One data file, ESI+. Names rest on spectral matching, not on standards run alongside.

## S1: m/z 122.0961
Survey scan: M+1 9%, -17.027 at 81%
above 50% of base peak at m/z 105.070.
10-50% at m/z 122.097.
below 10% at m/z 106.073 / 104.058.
The ion is C8H12N+. Elutes at 0.6 min. Collision energy 30.
Peak formulas, by exact mass: m/z 105.070 C8H9+ (NH3 lost); m/z 122.097 C8H12N+ precursor

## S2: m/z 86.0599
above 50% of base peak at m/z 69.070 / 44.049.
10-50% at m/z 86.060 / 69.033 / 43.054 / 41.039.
The ion is C4H8NO+. May be an in-source fragment. Elutes at 0.5 min. Collision energy 30.
Peak formulas, by exact mass: m/z 41.039 C3H5+ (CH3NO lost); m/z 43.054 C3H7+ (HNCO lost); m/z 44.049 C2H6N+ (C2H2O lost); m/z 69.033 C4H5O+ (NH3 lost); m/z 86.060 C4H8NO+ precursor

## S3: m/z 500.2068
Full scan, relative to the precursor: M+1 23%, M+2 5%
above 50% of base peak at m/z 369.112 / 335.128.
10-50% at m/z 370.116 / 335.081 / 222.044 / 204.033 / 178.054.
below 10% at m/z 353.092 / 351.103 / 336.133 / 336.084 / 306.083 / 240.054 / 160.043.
Unknown. Elutes at 0.5 min. Collision energy 30.

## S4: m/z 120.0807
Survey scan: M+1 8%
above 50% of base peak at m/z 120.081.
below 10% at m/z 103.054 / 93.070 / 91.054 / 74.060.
The ion is C8H10N+. May be an in-source fragment. Elutes at 0.5 min. Collision energy 30.
Peak formulas, by exact mass: m/z 91.054 C7H7+ (CH3N lost); m/z 93.070 C7H9+ (HCN lost); m/z 103.054 C8H7+ (NH3 lost); m/z 120.081 C8H10N+ precursor

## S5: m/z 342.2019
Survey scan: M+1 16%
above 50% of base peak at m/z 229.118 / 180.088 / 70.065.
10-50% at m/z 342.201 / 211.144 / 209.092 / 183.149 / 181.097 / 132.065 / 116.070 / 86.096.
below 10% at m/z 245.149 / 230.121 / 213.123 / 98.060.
C16H28N3O5+; most likely C16H27N3O5 as [M+H]+. No structure assigned. Elutes at 0.6 min. Collision energy 30.
Structure candidates for C16H27N3O5 [M+H]+, most likely first: CC(C)CC(N)C(=O)N1CCCC1C(=O)N1CC(O)CC1C(=O)O 0.09; CCC(C)C(N)C(=O)N1CCCC1C(=O)N1CC(O)CC1C(=O)O (in silico) 0.03; none of these 0.88
Peak formulas, by exact mass: m/z 70.065 C4H8N+; m/z 86.096 C5H12N+; m/z 116.070 C5H10NO2+; m/z 132.065 C5H10NO3+; m/z 181.097 C9H13N2O2+; m/z 183.149 C10H19N2O+; m/z 209.092 C10H13N2O3+; m/z 211.144 C11H19N2O2+; m/z 229.118 C10H17N2O4+; m/z 342.201 C16H28N3O5+ precursor

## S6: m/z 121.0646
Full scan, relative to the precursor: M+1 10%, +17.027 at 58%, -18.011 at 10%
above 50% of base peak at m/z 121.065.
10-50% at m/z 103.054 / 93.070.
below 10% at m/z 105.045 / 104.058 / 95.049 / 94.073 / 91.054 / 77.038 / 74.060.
The ion is C8H9O+. Elutes at 0.6 min. Collision energy 30.
Peak formulas, by exact mass: m/z 77.038 C6H5+ (C2H4O lost); m/z 91.054 C7H7+ (CH2O lost); m/z 93.070 C7H9+ (CO lost); m/z 95.049 C6H7O+ (C2H2 lost); m/z 103.054 C8H7+ (H2O lost); m/z 121.065 C8H9O+ precursor

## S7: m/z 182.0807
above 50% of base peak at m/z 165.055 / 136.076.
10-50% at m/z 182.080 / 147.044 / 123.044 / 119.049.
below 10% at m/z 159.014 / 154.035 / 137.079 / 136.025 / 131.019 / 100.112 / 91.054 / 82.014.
Putatively Tyrosine (C9H11NO3, [M+H]+): NC(Cc1ccc(O)cc1)C(=O)O. Elutes at 0.5 min. Collision energy 30.
Peak formulas, by exact mass: m/z 91.054 C7H7+ (C2H5NO3 lost); m/z 119.049 C8H7O+ (CH5NO2 lost); m/z 123.044 C7H7O2+ (C2H5NO lost); m/z 136.076 C8H10NO+ (CH2O2 lost); m/z 147.044 C9H7O2+ (H2O + NH3 lost); m/z 165.055 C9H9O3+ (NH3 lost); m/z 182.080 C9H12NO3+ precursor

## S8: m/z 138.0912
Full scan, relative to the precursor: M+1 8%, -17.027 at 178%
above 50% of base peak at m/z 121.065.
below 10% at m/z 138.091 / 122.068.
The ion is C8H12NO+. Elutes at 0.4 min. Collision energy 30.
Peak formulas, by exact mass: m/z 121.065 C8H9O+ (NH3 lost); m/z 138.091 C8H12NO+ precursor

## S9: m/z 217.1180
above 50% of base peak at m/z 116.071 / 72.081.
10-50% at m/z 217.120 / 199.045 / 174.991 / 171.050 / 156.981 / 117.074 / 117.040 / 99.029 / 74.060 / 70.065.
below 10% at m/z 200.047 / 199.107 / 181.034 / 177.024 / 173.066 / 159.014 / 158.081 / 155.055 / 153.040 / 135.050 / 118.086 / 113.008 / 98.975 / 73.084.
C9H17N2O4+; most likely C9H16N2O4 as [M+H]+. No structure assigned. Elutes at 0.4 min. Collision energy 30.
Peak formulas, by exact mass: m/z 70.065 C4H8N+; m/z 72.081 C4H10N+; m/z 74.060 C3H8NO+; m/z 116.071 C5H10NO2+; m/z 158.081 C7H12NO3+ (C2H5NO lost); m/z 199.107 C9H15N2O3+ (H2O lost); m/z 217.120 C9H17N2O4+ precursor

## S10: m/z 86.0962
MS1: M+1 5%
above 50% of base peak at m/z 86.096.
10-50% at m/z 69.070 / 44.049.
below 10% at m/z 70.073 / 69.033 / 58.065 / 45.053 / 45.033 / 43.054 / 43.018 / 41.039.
The ion is C5H12N+. Elutes at 0.5 min. Collision energy 30.
Peak formulas, by exact mass: m/z 41.039 C3H5+ (C2H7N lost); m/z 43.054 C3H7+ (C2H5N lost); m/z 44.049 C2H6N+ (C3H6 lost); m/z 69.070 C5H9+ (NH3 lost); m/z 86.096 C5H12N+ precursor

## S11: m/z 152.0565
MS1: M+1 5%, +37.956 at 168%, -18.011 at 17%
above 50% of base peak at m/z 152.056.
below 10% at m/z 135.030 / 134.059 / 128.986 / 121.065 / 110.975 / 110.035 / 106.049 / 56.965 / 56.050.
The ion is C5H6N5O+. Elutes at 0.4 min. Collision energy 30.
Peak formulas, by exact mass: m/z 56.050 C3H6N+ (C2N4O lost); m/z 110.035 C4H4N3O+ (CH2N2 lost); m/z 135.030 C5H3N4O+ (NH3 lost); m/z 152.056 C5H6N5O+ precursor

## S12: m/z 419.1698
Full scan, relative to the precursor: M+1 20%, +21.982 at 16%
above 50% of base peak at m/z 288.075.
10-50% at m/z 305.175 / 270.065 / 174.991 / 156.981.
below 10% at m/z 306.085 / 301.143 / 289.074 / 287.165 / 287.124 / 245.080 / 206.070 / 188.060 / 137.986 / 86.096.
Not annotated. Elutes at 0.5 min. Collision energy 30.

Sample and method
Source: Medicago sativa (alfalfa silage)
Acquired on: Thermo Orbitrap Exploris 120
Run details: material: alfalfa silage; method: positive mode; treatment: Lactiplantibacillus plantarum BX62 inoculation; sample source: BX62 Silage; factor: BX62 inoculation; chromatography: Reversed phase; Phenomenex Kinetex HILIC (50 x 2.1 mm, 2.6 μm)
Dataset: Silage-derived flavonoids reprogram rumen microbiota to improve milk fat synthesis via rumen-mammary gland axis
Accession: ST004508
